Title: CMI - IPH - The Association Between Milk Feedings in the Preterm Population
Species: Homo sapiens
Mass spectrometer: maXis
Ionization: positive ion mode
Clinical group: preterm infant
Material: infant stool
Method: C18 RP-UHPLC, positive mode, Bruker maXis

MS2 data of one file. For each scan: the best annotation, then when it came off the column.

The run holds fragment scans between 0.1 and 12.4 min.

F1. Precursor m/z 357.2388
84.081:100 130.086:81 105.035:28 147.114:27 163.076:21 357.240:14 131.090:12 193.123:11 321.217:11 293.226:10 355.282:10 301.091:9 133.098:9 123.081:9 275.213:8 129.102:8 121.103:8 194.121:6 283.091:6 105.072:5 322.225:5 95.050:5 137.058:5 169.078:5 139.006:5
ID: Likely formula C18H32N2O5 ([M+H]+, ion C18H33N2O5+). Elutes at 4.2 min.
Peak formulas, by exact mass: 84.081 C5H10N+ | 95.050 C6H7O+ | 123.081 C8H11O+ | 129.102 C6H13N2O+ | 130.086 C6H12NO2+ | 163.076 C10H11O2+ | 193.123 C12H17O2+ | 275.213 C17H27N2O+ | 321.217 C18H29N2O3+ | 357.240 C18H33N2O5+ precursor

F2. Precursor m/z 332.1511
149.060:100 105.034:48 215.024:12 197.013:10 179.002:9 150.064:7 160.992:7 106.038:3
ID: Diethylene glycol dibenzoate, O=C(OCCOCCOC(=O)c1ccccc1)c1ccccc1; C18H18O5, [M+NH4]+. No standard was run. Class: Benzene and substituted derivatives. Elutes at 6.0 min.
Ranked candidates for C18H18O5 [M+NH4]+: Diethylene glycol dibenzoate, O=C(OCCOCCOC(=O)c1ccccc1)c1ccccc1, p=0.92 | something else, p=0.08
Peak formulas, by exact mass: 105.034 C7H5O+ benzoyl | 149.060 C9H9O2+ (piece *CCOC(=O)c1ccccc1)

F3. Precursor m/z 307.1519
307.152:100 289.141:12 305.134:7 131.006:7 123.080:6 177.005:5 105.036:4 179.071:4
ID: Composition C15H24NaO5+; not identified further. Elutes at 3.5 min.
Peak formulas, by exact mass: 123.080 C8H11O+ | 179.071 C10H11O3+ | 289.141 C15H22NaO4+ | 307.152 C15H24NaO5+ precursor

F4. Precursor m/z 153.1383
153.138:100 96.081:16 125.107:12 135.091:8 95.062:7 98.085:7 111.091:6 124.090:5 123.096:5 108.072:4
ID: Composition C9H17N2+; not identified further. Elutes at 12.1 min.
Peak formulas, by exact mass: 96.081 C6H10N+ | 111.091 C6H11N2+ | 125.107 C7H13N2+ | 153.138 C9H17N2+ precursor

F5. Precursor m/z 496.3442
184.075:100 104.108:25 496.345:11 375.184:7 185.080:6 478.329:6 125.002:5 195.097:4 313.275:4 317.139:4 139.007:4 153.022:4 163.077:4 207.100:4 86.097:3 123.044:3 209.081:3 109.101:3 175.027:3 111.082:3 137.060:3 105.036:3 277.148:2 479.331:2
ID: Composition C24H51NO7P+; not identified further. Elutes at 6.5 min.
Peak formulas, by exact mass: 104.108 C5H14NO+ | 184.075 C12H10NO+ | 313.275 C19H37O3+ | 478.329 C24H49NO6P+ | 496.345 C24H51NO7P+ precursor

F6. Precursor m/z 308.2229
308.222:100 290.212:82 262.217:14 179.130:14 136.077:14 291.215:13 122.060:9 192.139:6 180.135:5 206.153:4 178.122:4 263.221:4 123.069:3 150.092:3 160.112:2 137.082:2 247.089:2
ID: Likely formula C18H29NO3 ([M+H]+, ion C18H30NO3+). Elutes at 4.2 min.
Peak formulas, by exact mass: 122.060 C7H8NO+ | 136.077 C8H10NO+ | 178.122 C11H16NO+ | 179.130 C11H17NO+• | 192.139 C12H18NO+ | 206.153 C13H20NO+ | 262.217 C17H28NO+ | 290.212 C18H28NO2+ | 308.222 C18H30NO3+ precursor

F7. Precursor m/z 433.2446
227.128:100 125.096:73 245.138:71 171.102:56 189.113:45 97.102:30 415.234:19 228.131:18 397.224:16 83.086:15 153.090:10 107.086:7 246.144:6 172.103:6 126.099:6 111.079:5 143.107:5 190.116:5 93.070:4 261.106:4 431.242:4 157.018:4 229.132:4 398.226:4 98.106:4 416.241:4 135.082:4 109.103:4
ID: Ion formula probably C21H37O9+. Elutes at 4.9 min.
Peak formulas, by exact mass: 83.086 C6H11+ | 93.070 C7H9+ | 97.102 C7H13+ | 107.086 C8H11+ | 125.096 C8H13O+ | 143.107 C8H15O2+ | 153.090 C9H13O2+ | 171.102 C9H15O3+ | 189.113 C9H17O4+ | 227.128 C12H19O4+ | 245.138 C12H21O5+ | 397.224 C21H33O7+ | 415.234 C21H35O8+

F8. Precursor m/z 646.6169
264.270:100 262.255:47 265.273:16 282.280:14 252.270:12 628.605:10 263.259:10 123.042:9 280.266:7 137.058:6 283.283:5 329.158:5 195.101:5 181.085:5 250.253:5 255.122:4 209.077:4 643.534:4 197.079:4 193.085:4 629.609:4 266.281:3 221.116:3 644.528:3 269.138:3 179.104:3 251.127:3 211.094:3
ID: Cer 42:3;O2, C42H79NO3, [M+H]+; ceramide by its class-specific fragments. Only the total of carbons and double bonds is known. Elutes at 9.8 min.
Peak formulas, by exact mass: 195.101 C11H15O3+ | 250.253 C17H32N+ | 252.270 C17H34N+ | 262.255 C18H32N+ | 264.270 C18H34N+ | 282.280 C18H36NO+ | 628.605 C42H78NO2+

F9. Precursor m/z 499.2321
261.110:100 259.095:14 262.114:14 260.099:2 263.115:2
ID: Composition C26H36NaO8+; not identified further. Elutes at 4.7 min.
Peak formulas, by exact mass: 259.095 C13H16NaO4+ | 261.110 C13H18NaO4+

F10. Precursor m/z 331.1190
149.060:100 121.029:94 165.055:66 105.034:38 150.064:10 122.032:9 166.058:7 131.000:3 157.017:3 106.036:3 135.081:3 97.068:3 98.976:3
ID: Likely formula C18H18O6 ([M+H]+, ion C18H19O6+). Class: Benzene and substituted derivatives. Elutes at 5.1 min.
Ranked candidates for C18H18O6 [M+H]+: O=C(OCCOCCOC(=O)c1ccc(O)cc1)c1ccccc1 (in silico), p=0.17 | O=C(OCCOCCOC(=O)c1ccccc1O)c1ccccc1 (in silico), p=0.06 | something else, p=0.77
Peak formulas, by exact mass: 105.034 C7H5O+ | 121.029 C7H5O2+ | 149.060 C9H9O2+ | 165.055 C9H9O3+

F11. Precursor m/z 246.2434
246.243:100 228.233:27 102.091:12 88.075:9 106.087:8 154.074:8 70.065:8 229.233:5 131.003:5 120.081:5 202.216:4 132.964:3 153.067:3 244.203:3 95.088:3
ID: Composition C14H32NO2+; not identified further. Elutes at 4.5 min.
Peak formulas, by exact mass: 202.216 C12H28NO+ | 228.233 C14H30NO+ | 246.243 C14H32NO2+ precursor

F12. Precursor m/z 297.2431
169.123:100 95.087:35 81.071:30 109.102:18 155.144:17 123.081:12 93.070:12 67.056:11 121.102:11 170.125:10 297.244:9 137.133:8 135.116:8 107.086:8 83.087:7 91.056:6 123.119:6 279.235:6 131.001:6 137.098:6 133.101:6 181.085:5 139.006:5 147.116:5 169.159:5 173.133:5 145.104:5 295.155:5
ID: Composition C18H33O3+; not identified further. Elutes at 7.0 min.
Peak formulas, by exact mass: 93.070 C7H9+ | 107.086 C8H11+ | 109.102 C8H13+ | 121.102 C9H13+ | 123.081 C8H11O+ | 133.101 C10H13+ | 135.116 C10H15+ | 137.133 C10H17+ | 155.144 C10H19O+ | 169.123 C10H17O2+ | 169.159 C11H21O+ | 297.244 C18H33O3+ precursor
